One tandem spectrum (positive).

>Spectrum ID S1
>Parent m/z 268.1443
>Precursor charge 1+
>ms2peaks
44.049 : 80 "C2H6N+",
56.049 : 8,
72.045 : 4 "C3H6NO+",
94.041 : 4,
96.994 : 6,
110.976 : 12,
115.054 : 11,
127.051 : 6,
136.060 : 6,
141.070 : 6,
152.061 : 13,
153.070 : 10 "C12H9+",
154.064 : 14 "C11H8N+",
163.980 : 4,
164.061 : 5,
167.070 : 12,
168.080 : 13 "C12H10N+",
180.081 : 100 "C13H10N+ loss of C3H8N2O",
180.981 : 11,
181.067 : 6,
181.089 : 12 "C13H11N+•",
182.092 : 10,
183.090 : 6,
190.066 : 13 "C14H8N+ loss of C2H10N2O",
191.072 : 31 "C14H9N+•",
192.082 : 22,
193.077 : 17,
196.110 : 7,
197.108 : 17,
207.091 : 62 "C14H11N2+ loss of C2H7NO",
208.076 : 48 "C14H10NO+ loss of C2H8N2",
208.098 : 32,
209.106 : 5 "C14H13N2+ loss of C2H5NO",
221.110 : 8,
222.111 : 4,
223.124 : 28 "C15H15N2+ loss of CH3NO"
Annotation: C16H17N3O, seen as [M+H]+. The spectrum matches Isolysergic acid amide, CN1CC(C(N)=O)C=C2c3cccc4[nH]cc(c34)CC21 (MSI level 2). Compound class: Alkaloids and derivatives / Ergoline and derivatives. RT 203 s.

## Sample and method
Organism: Aspergillus section Flavi
MS platform: Agilent Quadrupole Time-of-Flight LC/MS
Study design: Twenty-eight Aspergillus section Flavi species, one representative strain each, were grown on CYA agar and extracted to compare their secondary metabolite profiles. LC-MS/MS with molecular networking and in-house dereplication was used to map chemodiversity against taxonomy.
Time: 7 days
Material: agar culture plugs
Medium: Czapek yeast agar (CYA)
Extract: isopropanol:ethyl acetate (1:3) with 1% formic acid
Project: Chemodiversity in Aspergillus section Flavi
